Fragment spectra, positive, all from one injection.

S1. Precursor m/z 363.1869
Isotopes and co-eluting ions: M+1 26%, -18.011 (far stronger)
big peaks (over 30%) at m/z 84.081 [C5H10N+]	129.102 [C6H13N2O+].
mid-size peaks (10 to 30%) at m/z 70.066 [C4H8N+]	72.082 [C4H10N+]	130.086 [C6H12NO2+]	147.113 [C6H15N2O2+]	187.107 [C8H15N2O3+]	198.124 [C9H16N3O2+]	209.092	226.119 [C10H16N3O3+]	244.129 [C10H18N3O4+]	262.139 [C10H20N3O5+]	363.188 [precursor].
small peaks (up to 10%) at m/z 333.195.
Interpretation: Ion C14H27N4O7+, likely [M+H]+ of C14H26N4O7; structure open. Elutes at 621 s. CE 30.

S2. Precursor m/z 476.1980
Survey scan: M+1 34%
big peaks (over 30%) at m/z 187.108 [C8H15N2O3+]	215.103 [C9H15N2O4+]	227.066 [C9H11N2O5+]	244.093 [C9H14N3O5+].
mid-size peaks (10 to 30%) at m/z 72.082 [C4H10N+]	84.081 [C5H10N+]	102.055 [C4H8NO2+]	129.102 [C6H13N2O+]	133.061 [C4H9N2O3+]	148.034	226.082 [C9H12N3O4+]	262.139 [C10H20N3O5+]	304.161 [C11H22N5O5+]	433.186.
Interpretation: Ion C18H30N5O10+, likely [M+H]+ of C18H29N5O10; structure open. Class: Polypeptides. Elutes at 621 s. CE 30.
Candidates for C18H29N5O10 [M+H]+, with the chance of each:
CC(C)C(NC(=O)C(N)CC(=O)O)C(=O)NC(CCC(=O)O)C(=O)NC(CC(N)=O)C(=O)O (in silico), p=20%
other, p=80%

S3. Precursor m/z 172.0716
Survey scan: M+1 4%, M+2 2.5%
big peaks (over 30%) at m/z 73.029 [C3H5O2+ (loss of C3H5N3O)]	144.011	172.072 [precursor].
mid-size peaks (10 to 30%) at m/z 125.107	128.034 [C5H6NO3+ (loss of CH4N2)]	155.045 [C6H7N2O3+ (loss of NH3)].
small peaks (up to 10%) at m/z 70.066 [C4H8N+]	71.991	72.082 [C4H10N+ (loss of C2N2O3)]	86.006	114.001	116.017	124.006	145.061 [C5H9N2O3+ (loss of HCN)].
Interpretation: Ion formula C6H10N3O3+; adduct and structure open. Elutes at 625 s. CE 30.

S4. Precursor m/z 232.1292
big peaks (over 30%) at m/z 72.081 [C4H10N+]	77.071 [C2H9N2O+]	84.081 [C5H10N+]	130.050 [C5H8NO3+]	147.076 [C5H11N2O3+ (loss of C4H7NO)].
mid-size peaks (10 to 30%) at m/z 70.066 [C4H8N+]	101.071 [C4H9N2O+]	129.102 [C6H13N2O+]	130.086 [C6H12NO2+]	198.076	215.085	215.102 [C9H15N2O4+ (loss of NH3)].
small peaks (up to 10%) at m/z 146.027	173.128 [C8H17N2O2+ (loss of CHNO2)].
Interpretation: Ion C9H18N3O4+, likely [M+H]+ of C9H17N3O4; structure open. Class: Carboxylic acids and derivatives. Elutes at 627 s. CE 30.
Candidates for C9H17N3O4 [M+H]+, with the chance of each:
5-amino-2-(4-aminobutanoylamino)-5-oxopentanoic acid, NCCCC(=O)NC(CCC(N)=O)C(=O)O (in silico), p=12%
other, p=88%

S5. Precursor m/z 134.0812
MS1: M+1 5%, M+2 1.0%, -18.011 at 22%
big peaks (over 30%) at m/z 86.097	98.060 [C5H8NO+ (loss of 2 H2O)]	99.044 [C5H7O2+ (loss of H2O + NH3)]	116.071 [C5H10NO2+ (loss of H2O)]	117.055 [C5H9O3+ (loss of NH3)]	134.081 [precursor].
mid-size peaks (10 to 30%) at m/z 86.006.
small peaks (up to 10%) at m/z 55.055 [C4H7+ (loss of CH5NO3)]	70.066 [C4H8N+ (loss of CH2O2 + H2O)]	71.050 [C4H7O+ (loss of CH5NO2)]	74.061 [C3H8NO+ (loss of C2H4O2)]	88.022	99.064	116.098.
Interpretation: Ion formula C5H12NO3+; adduct and structure open. May be an in-source fragment. Elutes at 628 s. CE 30.

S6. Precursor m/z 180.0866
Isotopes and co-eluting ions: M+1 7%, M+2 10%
big peaks (over 30%) at m/z 98.060 [C5H8NO+ (loss of CH6O4)]	117.055 [C5H9O3+ (loss of CH5NO2)]	132.011	134.081 [C5H12NO3+ (loss of CH2O2)]	180.087 [precursor].
mid-size peaks (10 to 30%) at m/z 99.044 [C5H7O2+ (loss of CH7NO3)]	116.071 [C5H10NO2+ (loss of CH2O2 + H2O)]	131.994	133.015	133.989	144.065 [C6H10NO3+ (loss of 2 H2O)]	145.019	162.076 [C6H12NO4+ (loss of H2O)]	177.999.
Interpretation: Ion C6H14NO5+, likely [M+H]+ of C6H13NO5; structure open. Elutes at 628 s. CE 30.

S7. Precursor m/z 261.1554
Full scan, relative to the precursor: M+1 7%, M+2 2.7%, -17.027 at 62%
big peaks (over 30%) at m/z 70.066 [C4H8N+]	84.045 [C4H6NO+]	84.081 [C5H10N+]	129.102 [C6H13N2O+]	134.045 [C4H8NO4+]	155.081 [C7H11N2O2+]	181.097 [C9H13N2O2+ (loss of CH8N2O2)]	244.092	244.129 [C10H18N3O4+ (loss of NH3)].
mid-size peaks (10 to 30%) at m/z 116.071 [C5H10NO2+]	215.114 [C8H15N4O3+ (loss of C2H6O)]	218.150 [C9H20N3O3+ (loss of HNCO)]	228.050	261.156.
Interpretation: Tentative composition C10H21N4O4+. Elutes at 628 s. CE 30.
Candidates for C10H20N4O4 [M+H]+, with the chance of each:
NCCCC(N)C(=O)OC(=O)C(N)CCC(N)=O, p=7%
CCCN(CC(=O)NC(CCCN)C(=O)O)N=O (in silico), p=3%
other, p=90%

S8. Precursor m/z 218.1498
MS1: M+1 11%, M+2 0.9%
big peaks (over 30%) at m/z 84.081 [C5H10N+].
mid-size peaks (10 to 30%) at m/z 129.102 [C6H13N2O+ (loss of C3H7NO2)]	201.123 [C9H17N2O3+ (loss of NH3)]	218.150 [precursor].
small peaks (up to 10%) at m/z 85.085	101.108 [C5H13N2+]	147.113 [C6H15N2O2+ (loss of C3H5NO)].
Interpretation: Ion formula C9H20N3O3+; adduct and structure open. Elutes at 632 s. CE 30.

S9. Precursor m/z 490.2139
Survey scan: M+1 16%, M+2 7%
big peaks (over 30%) at m/z 72.081 [C4H10N+]	101.071 [C4H9N2O+]	129.102 [C6H13N2O+]	133.061 [C4H9N2O3+]	147.076 [C5H11N2O3+]	244.092 [C9H14N3O5+].
mid-size peaks (10 to 30%) at m/z 84.081 [C5H10N+]	129.066 [C5H9N2O2+]	215.102 [C9H15N2O4+]	226.082 [C9H12N3O4+]	232.129 [C9H18N3O4+]	258.108 [C10H16N3O5+]	259.092 [C10H15N2O6+]	374.119 [C14H20N3O9+].
Interpretation: Ion C19H32N5O10+, likely [M+H]+ of C19H31N5O10; structure open. Elutes at 633 s. CE 30.
Candidates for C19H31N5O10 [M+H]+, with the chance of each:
CC(C)C(N)C(=O)NC(CC(=O)O)C(=O)NC(CCC(N)=O)C(=O)NC(CCC(=O)O)C(=O)O (in silico), p=13%
other, p=87%

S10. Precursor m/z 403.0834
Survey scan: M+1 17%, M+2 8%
big peaks (over 30%) at m/z 84.081 [C5H10N+]	120.012 [C3H6NO2S+]	122.027 [C3H8NO2S+]	129.102 [C6H13N2O+]	151.983	241.031	282.064 [C9H16NO7S+].
mid-size peaks (10 to 30%) at m/z 70.066 [C4H8N+]	88.040 [C3H6NO2+]	130.086 [C6H12NO2+]	147.113 [C6H15N2O2+]	195.026	284.080 [C9H18NO7S+]	401.200.
Interpretation: Ion C12H23N2O9S2+, likely [M+H]+ of C12H22N2O9S2; structure open. Elutes at 633 s. CE 30.
Candidates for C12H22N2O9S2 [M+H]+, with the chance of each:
NC(CSSCC(NC(=O)C(O)CC(O)C(O)CO)C(=O)O)C(=O)O (in silico), p=11%
other, p=89%

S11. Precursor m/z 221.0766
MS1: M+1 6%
big peaks (over 30%) at m/z 60.045 [C2H6NO+]	84.081 [C5H10N+]	85.085	134.045 [C4H8NO4+ (loss of C3H5NO2)].
mid-size peaks (10 to 30%) at m/z 70.030 [C3H4NO+]	70.066 [C4H8N+]	106.050 [C3H8NO3+]	119.120	129.102	130.050 [C5H8NO3+ (loss of C2H5NO3)]	202.127	219.154.
small peaks (up to 10%) at m/z 130.106	221.077 [precursor].
Interpretation: Ion C7H13N2O6+, likely [M+H]+ of C7H12N2O6; structure open. Elutes at 634 s. CE 30.
Candidates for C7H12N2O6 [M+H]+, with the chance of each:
H-ser-asp-oh, NC(CO)C(=O)NC(CC(=O)O)C(=O)O, p=26%
other, p=74%

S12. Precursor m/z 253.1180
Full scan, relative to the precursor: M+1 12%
big peaks (over 30%) at m/z 84.081 [C5H10N+]	130.086 [C6H12NO2+].
small peaks (up to 10%) at m/z 85.085	131.090	253.118 [precursor].
Interpretation: Ion formula C12H17N2O4+; adduct and structure open. Elutes at 636 s. CE 30.
Candidates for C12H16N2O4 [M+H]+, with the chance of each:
NC(CCCC[n+]1cccc(C(=O)[O-])c1)C(=O)O (in silico), p=17%
NC(CCCCNC1=CC(=O)C(=O)C=C1)C(=O)O (in silico), p=4%
other, p=79%

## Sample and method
Sample origin: Mus musculus gut microbiota
Acquired on: Thermo Q Exactive Orbitrap
Method: HILIC positive mode
Time: 24 h
Material: culture medium of fecal microbiota
Dose: 4 g/L
Treatment: 13C-inulin
Run details: matrix: Media
Dataset: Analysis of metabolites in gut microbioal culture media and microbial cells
